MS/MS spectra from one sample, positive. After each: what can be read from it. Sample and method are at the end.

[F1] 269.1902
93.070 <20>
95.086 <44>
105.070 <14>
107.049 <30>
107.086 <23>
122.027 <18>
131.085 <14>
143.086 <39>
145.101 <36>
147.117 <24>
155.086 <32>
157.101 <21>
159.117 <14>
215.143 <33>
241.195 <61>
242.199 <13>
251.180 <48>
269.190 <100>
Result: The ion is C19H25O+. Eluted at 2.6 min.
Peak assignments: m/z 93.070 C7H9+ | m/z 95.086 C7H11+ | m/z 105.070 C8H9+ | m/z 107.049 C7H7O+ | m/z 107.086 C8H11+ | m/z 131.085 C10H11+ | m/z 143.086 C11H11+ | m/z 145.101 C11H13+ | m/z 147.117 C11H15+ | m/z 155.086 C12H11+ | m/z 157.101 C12H13+ | m/z 159.117 C12H15+ | m/z 215.143 C15H19O+ (C4H6 lost) | m/z 241.195 C18H25+ (CO lost) | m/z 251.180 C19H23+ (H2O lost) | m/z 269.190 C19H25O+ precursor

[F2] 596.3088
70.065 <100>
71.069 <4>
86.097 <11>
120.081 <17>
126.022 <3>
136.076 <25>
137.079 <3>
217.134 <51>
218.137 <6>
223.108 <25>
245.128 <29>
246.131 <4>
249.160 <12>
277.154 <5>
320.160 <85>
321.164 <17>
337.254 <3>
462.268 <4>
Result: C31H42N5O7+; most likely C31H41N5O7 as [M+H]+. No structure assigned. Class: Polypeptides. Eluted at 2.8 min.
Possible structures for C31H41N5O7 [M+H]+ (probability): 0.16 CCC(C)C(NC(=O)C(N)Cc1ccc(O)cc1)C(=O)N1CCCC1C(=O)NC(Cc1ccccc1)C(=O)NCC(=O)O (in silico) | 0.03 CC(C)CC(NC(=O)C(N)Cc1ccc(O)cc1)C(=O)N1CCCC1C(=O)NC(Cc1ccccc1)C(=O)NCC(=O)O (in silico) | 0.81 not listed
Peak assignments: m/z 70.065 C4H8N+ | m/z 86.097 C5H12N+ | m/z 120.081 C8H10N+ | m/z 136.076 C8H10NO+ | m/z 217.134 C13H17N2O+ | m/z 223.108 C11H15N2O3+ | m/z 245.128 C14H17N2O2+ | m/z 249.160 C14H21N2O2+ | m/z 277.154 C15H21N2O3+ | m/z 320.160 C16H22N3O4+

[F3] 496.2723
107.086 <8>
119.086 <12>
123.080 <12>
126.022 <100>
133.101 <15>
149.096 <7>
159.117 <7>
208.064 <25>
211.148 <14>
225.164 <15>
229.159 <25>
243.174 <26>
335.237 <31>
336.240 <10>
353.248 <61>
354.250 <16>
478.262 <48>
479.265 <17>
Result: C26H42NO6S+; most likely C26H41NO6S as [M+H]+. No structure assigned. Class: Steroids and steroid derivatives. Eluted at 2.9 min.
Possible structures for C26H41NO6S [M+H]+ (probability): 0.12 CC(CCC(=O)NCCS(=O)(=O)O)C1CCC2C3CCC4CC(=O)CCC4(C)C3=CC(O)C12C (in silico) | 0.04 CC(CCC(=O)NCCS(=O)(=O)O)C1CCC2C3CC(O)C4=CC(=O)CCC4(C)C3CCC12C (in silico) | 0.84 not listed
Peak assignments: m/z 107.086 C8H11+ | m/z 119.086 C9H11+ | m/z 123.080 C8H11O+ | m/z 126.022 C2H8NO3S+ | m/z 133.101 C10H13+ | m/z 149.096 C10H13O+ | m/z 159.117 C12H15+ | m/z 208.064 C7H14NO4S+ | m/z 211.148 C16H19+ | m/z 225.164 C17H21+ | m/z 229.159 C16H21O+ | m/z 243.174 C17H23O+ | m/z 335.237 C24H31O+ | m/z 353.248 C24H33O2+ | m/z 478.262 C26H40NO5S+ (H2O lost)

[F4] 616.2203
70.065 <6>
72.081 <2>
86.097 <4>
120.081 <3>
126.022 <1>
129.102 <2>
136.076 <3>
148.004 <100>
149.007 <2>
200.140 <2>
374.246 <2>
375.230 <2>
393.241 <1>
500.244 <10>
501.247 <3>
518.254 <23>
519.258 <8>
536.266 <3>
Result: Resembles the [M+Na]+ spectrum of a known compound (CC(CCC(=O)NCCS(=O)(=O)O)C1CCC2C3CCC4CC(OS(=O)(=O)O)CCC4(C)C3CC(O)C12C, m/z 602.2428); the precursor differs by +O -H2. Likely C26H43NO10S2, observed as [M+Na]+. Treat the relationship as a lead only. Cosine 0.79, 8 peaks. Eluted at 2.9 min.
Peak assignments: m/z 518.254 C26H41NNaO6S+ (H2O4S lost) | m/z 536.266 C26H43NNaO7S+ (SO3 lost)

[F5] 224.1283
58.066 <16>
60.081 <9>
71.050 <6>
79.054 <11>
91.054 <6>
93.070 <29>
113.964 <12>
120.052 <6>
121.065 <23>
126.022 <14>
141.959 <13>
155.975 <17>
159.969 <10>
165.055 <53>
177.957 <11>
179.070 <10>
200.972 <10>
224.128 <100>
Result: The ion is C12H18NO3+. Eluted at 2.7 min.
Peak assignments: m/z 58.066 C3H8N+ | m/z 60.081 C3H10N+ | m/z 71.050 C4H7O+ | m/z 79.054 C6H7+ | m/z 91.054 C7H7+ | m/z 93.070 C7H9+ | m/z 121.065 C8H9O+ | m/z 165.055 C9H9O3+ (C3H9N lost) | m/z 179.070 C10H11O3+ (C2H7N lost) | m/z 224.128 C12H18NO3+ precursor

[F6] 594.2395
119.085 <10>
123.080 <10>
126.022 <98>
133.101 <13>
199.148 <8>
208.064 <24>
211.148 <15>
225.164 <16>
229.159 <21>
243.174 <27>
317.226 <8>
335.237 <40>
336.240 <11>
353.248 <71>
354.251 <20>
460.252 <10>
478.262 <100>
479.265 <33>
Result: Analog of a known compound (CC(CCC(=O)NCCS(=O)(=O)O)C1CCC2C3CCC4CC(OS(=O)(=O)O)CCC4(C)C3CC(O)C12C); mass difference +13.9793, +O -H2. Formula C26H43NO10S2, [M+H]+. The scaffold is a hypothesis. Eluted at 2.9 min.
Peak assignments: m/z 126.022 C2H8NO3S+ | m/z 133.101 C10H13+ | m/z 208.064 C7H14NO4S+ | m/z 211.148 C16H19+ | m/z 225.164 C17H21+ | m/z 229.159 C16H21O+ | m/z 243.174 C17H23O+ | m/z 335.237 C24H31O+ | m/z 353.248 C24H33O2+

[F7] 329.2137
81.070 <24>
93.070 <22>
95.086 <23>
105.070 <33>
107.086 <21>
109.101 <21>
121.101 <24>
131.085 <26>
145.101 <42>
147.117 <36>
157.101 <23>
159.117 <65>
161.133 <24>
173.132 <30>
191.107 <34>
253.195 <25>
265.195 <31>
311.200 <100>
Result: The ion is C21H29O3+. Eluted at 2.9 min.
Peak assignments: m/z 81.070 C6H9+ | m/z 93.070 C7H9+ | m/z 95.086 C7H11+ | m/z 105.070 C8H9+ | m/z 107.086 C8H11+ | m/z 109.101 C8H13+ | m/z 121.101 C9H13+ | m/z 131.085 C10H11+ | m/z 145.101 C11H13+ | m/z 147.117 C11H15+ | m/z 157.101 C12H13+ | m/z 159.117 C12H15+ | m/z 161.133 C12H17+ | m/z 173.132 C13H17+ | m/z 191.107 C12H15O2+ | m/z 253.195 C19H25+ (C2H4O3 lost) | m/z 265.195 C20H25+ (CH2O2 + H2O lost) | m/z 311.200 C21H27O2+ (H2O lost)

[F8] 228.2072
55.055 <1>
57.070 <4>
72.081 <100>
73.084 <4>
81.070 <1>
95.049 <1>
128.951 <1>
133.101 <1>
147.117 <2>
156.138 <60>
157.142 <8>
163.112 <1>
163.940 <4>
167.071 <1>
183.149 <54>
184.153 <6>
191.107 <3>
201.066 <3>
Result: The ion is C12H26N3O+. Eluted at 2.9 min.
Peak assignments: m/z 57.070 C4H9+ | m/z 72.081 C4H10N+ | m/z 156.138 C9H18NO+ (C3H8N2 lost) | m/z 183.149 C10H19N2O+ (C2H7N lost)

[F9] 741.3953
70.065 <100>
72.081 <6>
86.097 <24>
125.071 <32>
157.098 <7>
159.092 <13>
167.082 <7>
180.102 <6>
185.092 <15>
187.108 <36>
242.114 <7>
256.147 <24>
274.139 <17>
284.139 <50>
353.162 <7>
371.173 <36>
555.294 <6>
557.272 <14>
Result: C36H53N8O9+; most likely C36H52N8O9 as [M+H]+. No structure assigned. Class: Polypeptides. Eluted at 2.8 min.
Peak assignments: m/z 70.065 C4H8N+ | m/z 72.081 C4H10N+ | m/z 86.097 C5H12N+ | m/z 125.071 C6H9N2O+ | m/z 157.098 C7H13N2O2+ | m/z 159.092 C10H11N2+ | m/z 167.082 C8H11N2O2+ | m/z 180.102 C10H14NO2+ | m/z 185.092 C8H13N2O3+ | m/z 187.108 C8H15N2O3+ | m/z 284.139 C16H18N3O2+

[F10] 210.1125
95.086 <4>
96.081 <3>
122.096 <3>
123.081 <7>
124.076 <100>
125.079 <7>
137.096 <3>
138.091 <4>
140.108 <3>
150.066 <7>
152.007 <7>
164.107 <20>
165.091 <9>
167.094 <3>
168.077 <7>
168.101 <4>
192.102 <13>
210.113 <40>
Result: C11H16NO3+; most likely C11H15NO3 as [M+H]+. No structure assigned. Eluted at 2.6 min.
Peak assignments: m/z 95.086 C7H11+ | m/z 123.081 C8H11O+ (C3H5NO2 lost) | m/z 124.076 C7H10NO+ (C4H6O2 lost) | m/z 164.107 C10H14NO+ (CH2O2 lost) | m/z 165.091 C10H13O2+ (CH3NO lost) | m/z 168.101 C9H14NO2+ (C2H2O lost) | m/z 192.102 C11H14NO2+ (H2O lost) | m/z 210.113 C11H16NO3+ precursor

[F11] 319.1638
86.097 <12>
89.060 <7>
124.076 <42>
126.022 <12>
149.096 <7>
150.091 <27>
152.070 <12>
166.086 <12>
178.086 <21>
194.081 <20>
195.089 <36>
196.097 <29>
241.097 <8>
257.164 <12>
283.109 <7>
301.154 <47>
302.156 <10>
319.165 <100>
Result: The ion is C17H23N2O4+. Eluted at 2.6 min.
Peak assignments: m/z 86.097 C5H12N+ | m/z 124.076 C7H10NO+ | m/z 149.096 C10H13O+ | m/z 150.091 C9H12NO+ | m/z 152.070 C8H10NO2+ | m/z 166.086 C9H12NO2+ | m/z 178.086 C10H12NO2+ | m/z 194.081 C10H12NO3+ | m/z 196.097 C10H14NO3+ | m/z 241.097 C14H13N2O2+ (C3H10O2 lost) | m/z 257.164 C16H21N2O+ (CH2O3 lost) | m/z 301.154 C17H21N2O3+ (H2O lost) | m/z 319.165 C17H23N2O4+ precursor

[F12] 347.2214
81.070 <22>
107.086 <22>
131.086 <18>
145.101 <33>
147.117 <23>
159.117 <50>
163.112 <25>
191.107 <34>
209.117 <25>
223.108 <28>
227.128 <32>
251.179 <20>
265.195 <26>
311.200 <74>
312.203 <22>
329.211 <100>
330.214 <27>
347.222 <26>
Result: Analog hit: Digitoxigenin | CC12CCC(O)CC1CCC1C2CCC2(C)C(C3=CC(=O)OC3)CCC12O | [M+H]+ | delta -28.0313 | -C2H4. Formula C21H30O4, [M+H]+. The scaffold is a hypothesis. Eluted at 2.9 min.
Peak assignments: m/z 81.070 C6H9+ | m/z 107.086 C8H11+ | m/z 131.086 C10H11+ | m/z 145.101 C11H13+ | m/z 147.117 C11H15+ | m/z 159.117 C12H15+ | m/z 251.179 C19H23+ (C2H8O4 lost) | m/z 265.195 C20H25+ (CH6O4 lost) | m/z 311.200 C21H27O2+ (2 H2O lost) | m/z 329.211 C21H29O3+ (H2O lost) | m/z 347.222 C21H31O4+ precursor

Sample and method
Organism: Mus musculus
Instrument: Q Exactive
Study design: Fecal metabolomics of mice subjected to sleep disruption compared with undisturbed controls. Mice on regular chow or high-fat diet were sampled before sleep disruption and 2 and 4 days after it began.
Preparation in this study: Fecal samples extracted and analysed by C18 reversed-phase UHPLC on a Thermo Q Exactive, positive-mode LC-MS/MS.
Run details: medium: high-fat diet; method: C18 RP UHPLC, Q Exactive, positive mode; material: feces; latitude and longitude as deposited: 42.06 N, 87.67 W; strain: C57BL/6N; treatment: sleep disruption; time: day 4 of sleep disruption
Project: ONR MouseStudy
